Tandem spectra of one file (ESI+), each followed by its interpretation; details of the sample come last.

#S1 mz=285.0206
[108.0437, 100] C6H6NO+; [156.0108, 84] C6H6NO2S+ (piece *S(=O)(=O)c1ccc(N)cc1); [92.0491, 67] C6H6N+ (piece *c1ccc(N)cc1); [130.0167, 11] C4H5ClN3+ (piece *Nc1ccc(Cl)nn1); [143.1183, 7]; [109.0461, 6]; [110.0593, 6] C6H8NO+; [93.0523, 5]; [157.0151, 5]; [65.0383, 3] C5H5+
-> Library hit: Sulfachloropyridazine; C10H9ClN4O2S; [M+H]+; Nc1ccc(S(=O)(=O)Nc2ccc(Cl)nn2)cc1. (Benzenoids > Benzene and substituted derivatives). It comes off at 166 s.

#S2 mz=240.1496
[133.0754, 100] C8H9N2+ (piece *C(=N)Nc1ccccc1C); [240.1486, 69] C15H18N3+ (precursor); [108.0802, 58] C7H10N+ (piece *Nc1ccccc1C); [106.0643, 52] C7H8N+ (piece *Nc1ccccc1C); [116.0482, 31] C8H6N+; [223.1236, 28]; [91.0557, 9]; [134.0799, 8]; [123.0790, 7]; [107.0694, 6]
-> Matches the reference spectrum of Ditolylguanidine. Formula C15H17N3, ion [M+H]+, structure Cc1ccccc1NC(=N)Nc1ccccc1C. Belongs to Benzenoids / Benzene and substituted derivatives. It comes off at 177 s.

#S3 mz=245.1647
[217.1700, 100] C14H21N2+; [84.0813, 44] C5H10N+; [91.0546, 34] C7H7+; [218.1746, 21]; [134.0967, 15] C9H12N+; [117.0694, 15] C9H9+; [200.1427, 12] C14H18N+; [120.0777, 11]; [109.0660, 8]; [123.0789, 8]
-> Ion C15H21N2O+, likely [M+H]+ of C15H20N2O; structure open. Likely class: Carboxylic acids and derivatives. Estimated probability 0.95. It comes off at 137 s.
Ranked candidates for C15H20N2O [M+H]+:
- Verruculotoxin, OC1=NC(Cc2ccccc2)CN2CCCCC12: 0.35
- other: 0.65

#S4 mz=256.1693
[167.0852, 100] C13H11+; [152.0615, 18] C12H8+•; [165.0690, 18]; [168.0884, 12]; [166.0763, 12] C13H10+•; [153.0646, 3]
-> Ion formula C17H22NO+; adduct and structure open. Likely class: Benzene and substituted derivatives. Estimated probability 1.00. It comes off at 203 s.

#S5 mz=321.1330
[207.0651, 100] C11H11O4+ (piece *Cc1c(O)c2c(c(C)c1OC)COC2=O); [159.0434, 44] C10H7O2+; [177.0540, 23] C10H9O3+; [208.0684, 12]; [195.0629, 6]; [160.0466, 4]; [103.0547, 4]; [285.1133, 3]; [178.0597, 3]; [196.0677, 2]
-> Neutral formula C17H20O6 ([M+H]+); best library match mycophenolic acid, SMILES COc1c(C)c2c(c(O)c1CC=C(C)CCC(=O)O)C(=O)OC2. Class: Isocoumarans. It comes off at 240 s.

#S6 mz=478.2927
[337.2740, 100]; [338.2789, 45]; [123.0799, 19]; [81.0699, 17] C6H9+; [95.0838, 13]; [107.0860, 11] C8H11+; [237.1110, 11] C13H17O4+; [306.2767, 9]; [105.0698, 9] C8H9+; [123.1172, 8] C9H15+
-> LPE 18:2, C23H44NO7P, [M+H]+; lysophosphatidylethanolamine by its class-specific fragments. It comes off at 285 s.

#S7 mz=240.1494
[133.0751, 100] C8H9N2+ (piece *C(=N)Nc1ccccc1C); [106.0645, 62] C7H8N+ (piece *Nc1ccccc1C); [240.1493, 55] C15H18N3+ (precursor); [108.0804, 49] C7H10N+ (piece *Nc1ccccc1C); [116.0486, 39] C8H6N+; [223.1242, 37]; [91.0534, 12] C7H7+ (piece *c1ccccc1C); [93.0561, 9]; [134.0781, 9]; [107.0686, 6]
-> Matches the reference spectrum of Ditolylguanidine. Formula C15H17N3, ion [M+H]+, structure Cc1ccccc1NC(=N)Nc1ccccc1C. Stereochemistry is not determined. Class: Benzenoids / Benzene and substituted derivatives. It comes off at 180 s.

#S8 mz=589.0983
[470.0630, 100] C26H14O9+•; [441.0598, 88] C25H13O8+; [511.0674, 78]; [483.0714, 62]; [313.0345, 56]; [469.0552, 50]; [442.0670, 48] C25H14O8+•; [259.0601, 42] C14H11O5+; [231.0297, 40]; [589.0986, 35] C30H21O13+ (precursor)
-> Ion formula C30H21O13+; adduct and structure open. Likely class: Naphthopyrans. Estimated probability 0.99. It comes off at 277 s.
Ranked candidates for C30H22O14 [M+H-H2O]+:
- Xanthoepocin 130120, COC12OC1(C13OC1(OC)C(=O)c1cc4cc(C)oc(=O)c4c(O)c1C3O)C(O)c1c(cc3cc(C)oc(=O)c3c1O)C2=O: 0.30
- Diaporine, COC12OC1(C13OC1(OC)C(=O)c1cc4oc(C)cc(=O)c4c(O)c1C3O)C(O)c1c(cc3oc(C)cc(=O)c3c1O)C2=O: 0.05
- other: 0.65

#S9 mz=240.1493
[133.0758, 100] C8H9N2+; [240.1487, 57] C15H18N3+ (precursor); [108.0808, 47] C7H10N+; [106.0642, 41] C7H8N+; [223.1223, 37] C15H15N2+; [116.0484, 33] C8H6N+; [93.0570, 13] C6H7N+•; [134.0776, 8]; [91.0535, 8] C7H7+; [132.0665, 8]
-> [M+H]+ of C15H17N3. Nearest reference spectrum Ditolylguanidine, Cc1ccccc1NC(=N)Nc1ccccc1C; the fit is partial, so an isomer is as likely. Class: Benzenoids > Benzene and substituted derivatives. It comes off at 175 s.

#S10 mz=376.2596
[376.2600, 100] C21H34N3O3+ (precursor); [302.1862, 28] C17H24N3O2+; [292.2020, 25]; [209.1281, 15] C11H17N2O2+; [293.1878, 14] C19H23N3+•; [275.1754, 8] C16H23N2O2+; [218.1288, 6] C12H16N3O+; [303.1898, 5]; [208.1441, 4] C11H18N3O+; [358.2506, 3]
-> Ion formula C21H34N3O3+; adduct and structure open. Likely class: Benzene and substituted derivatives. Estimated probability 0.94. It comes off at 265 s.

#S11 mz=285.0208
[108.0437, 100] C6H6NO+; [156.0107, 58] C6H6NO2S+ (piece *S(=O)(=O)c1ccc(N)cc1); [92.0491, 52] C6H6N+ (piece *c1ccc(N)cc1); [130.0163, 10] C4H5ClN3+ (piece *Nc1ccc(Cl)nn1); [110.0586, 6]; [157.0143, 5]; [109.0468, 5]; [93.0528, 4]; [158.0078, 4]; [65.0390, 4] C5H5+
-> C10H9ClN4O2S, seen as [M+H]+. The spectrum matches Sulfachloropyridazine, Nc1ccc(S(=O)(=O)Nc2ccc(Cl)nn2)cc1 (MSI level 2). Regioisomers cannot be ruled out by MS2. (Benzenoids > Benzene and substituted derivatives). It comes off at 165 s.

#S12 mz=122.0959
[122.0955, 100] C8H12N+ (precursor); [107.0722, 24] C7H9N+•; [106.0648, 15] C7H8N+; [120.0805, 11]; [79.0538, 9] C6H7+; [77.0383, 4] C6H5+; [105.0429, 3]; [81.0698, 3] C6H9+; [94.0639, 2] C6H8N+; [108.0729, 2]
-> Ion formula C8H12N+; adduct and structure open. Estimated probability 0.92. It comes off at 463 s.

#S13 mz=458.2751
[230.1385, 100] C11H20NO4+; [173.0806, 24] C8H13O4+; [123.1161, 15] C9H15+; [231.1435, 11]; [458.2777, 9] C23H40NO8+ (precursor); [129.0542, 9] C6H9O3+; [99.0440, 8] C5H7O2+; [101.0233, 8] C4H5O3+; [256.1559, 6]; [81.0694, 5] C6H9+
-> Ion C23H40NO8+, likely [M+H]+ of C23H39NO8; structure open. Likely class: Carboxylic acids and derivatives. Estimated probability 0.93. It comes off at 200 s.
Ranked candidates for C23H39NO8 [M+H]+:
- CCOC(=O)CCC(=O)OCCN1C(C)(C)CC(OC(=O)CCC(=O)OCC)CC1(C)C (in silico): 0.22
- other: 0.78

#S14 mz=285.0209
[156.0107, 100] C6H6NO2S+ (piece *S(=O)(=O)c1ccc(N)cc1); [108.0437, 98] C6H6NO+; [92.0494, 79] C6H6N+ (piece *c1ccc(N)cc1); [130.0165, 9] C4H5ClN3+ (piece *Nc1ccc(Cl)nn1); [110.0581, 5]; [109.0485, 5]; [195.1128, 5]; [132.0132, 5]; [158.0087, 4]; [120.0550, 4] C6H6N3+
-> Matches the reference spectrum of Sulfachloropyridazine. Formula C10H9ClN4O2S, ion [M+H]+, structure Nc1ccc(S(=O)(=O)Nc2ccc(Cl)nn2)cc1. Belongs to Benzenoids > Benzene and substituted derivatives. It comes off at 163 s.

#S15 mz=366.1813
[321.1602, 100]; [176.1066, 93] C11H14NO+; [235.1435, 91] C13H19N2O2+; [167.0816, 76] C8H11N2O2+; [280.1082, 43]; [165.0650, 34] C8H9N2O2+; [310.1907, 33] C19H24N3O+; [322.1631, 27]; [366.1808, 24] C21H24N3O3+ (precursor); [179.1539, 24] C11H19N2+
-> [M+H]+ of Brevianamide A (C21H23N3O3); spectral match. CC1(C)C2CC34CCCN3C(=O)C2(CC12Nc1ccccc1C2=O)NC4=O. (Organoheterocyclic compounds / Azaspirodecane derivatives). It comes off at 206 s.

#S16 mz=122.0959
[122.0959, 100] C8H12N+ (precursor); [107.0721, 25] C7H9N+•; [106.0647, 24] C7H8N+; [79.0541, 16] C6H7+; [120.0806, 16]; [105.0435, 8]; [81.0703, 6] C6H9+; [108.0742, 5]; [77.0385, 5] C6H5+; [95.0474, 3]
-> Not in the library, but it fragments like 3,5-Dimethylpyridine (Cc1cncc(C)c1) offset by +14.0157 = +CH2. Formula C8H11N, [M+H]+. Suggests one more CH2 (methylated form or homolog). The formula is firmer than the structure. It comes off at 431 s.

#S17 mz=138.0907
[138.0911, 100] C8H12NO+ (precursor); [121.0884, 39] C8H11N+•; [94.0645, 18] C6H8N+; [95.0722, 13]; [123.0682, 9]; [120.0800, 9] C8H10N+; [136.0764, 7]; [105.0438, 6]; [122.0882, 4]; [96.0750, 4]
-> Ion C8H12NO+, likely [M+H]+ of C8H11NO; structure open. Estimated probability 0.91. It comes off at 548 s.

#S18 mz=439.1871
[338.1387, 100] C20H20NO4+; [205.0729, 81] C11H11NO3+•; [165.0541, 22] C9H9O3+ (piece *Cc1cc(OC)c2c(c1)OCO2); [339.1424, 21]; [337.1311, 20]; [206.0779, 15]; [218.0809, 15] C12H12NO3+; [204.0656, 14] C11H10NO3+; [280.1338, 7]; [247.0833, 5]
-> [M+H]+, C24H26N2O6, COc1cc(CC(=CNC(C)=O)N(CC(=O)Cc2ccccc2)C(C)=O)cc2c1OCO2, Brasiliamide A [level 2]. Class: Benzodioxoles. It comes off at 249 s.

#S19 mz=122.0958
[122.0956, 100] C8H12N+ (precursor); [106.0646, 25] C7H8N+; [107.0721, 21] C7H9N+•; [79.0540, 17] C6H7+; [120.0799, 11]; [105.0437, 8]; [81.0689, 5] C6H9+; [77.0392, 3] C6H5+; [95.0469, 2]; [66.0462, 2]
-> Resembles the [M+H]+ spectrum of 3,5-Dimethylpyridine (Cc1cncc(C)c1, m/z 108.0808); the precursor differs by +CH2. Likely C8H11N, observed as [M+H]+. Likely change: one more CH2 (methylated form or homolog). Treat the relationship as a lead only. It comes off at 428 s.

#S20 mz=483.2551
[123.0408, 100]; [237.1122, 85]; [122.0971, 64] C5H13FNO+; [195.0977, 54] C7H11N6O+; [181.0828, 51]; [295.1531, 42] C9H23N6O3S+; [209.0779, 39]; [353.1941, 34]; [483.2572, 29] C22H36FN6O3S+ (precursor); [179.0695, 29]
-> Formula C22H35FN6O3S ([M+H]+), rings plus double bonds: 8. No structure assigned. It comes off at 530 s.

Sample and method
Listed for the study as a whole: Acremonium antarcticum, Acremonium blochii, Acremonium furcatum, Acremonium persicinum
MS platform: impact HD
Preparation in this study: Fungi grown on Cheerios-based medium, extracted, analysed by LC-MS/MS on a Bruker impact HD QTOF.
Method: LC-MS/MS, Bruker impact HD
Medium: Cheerios-based medium
Data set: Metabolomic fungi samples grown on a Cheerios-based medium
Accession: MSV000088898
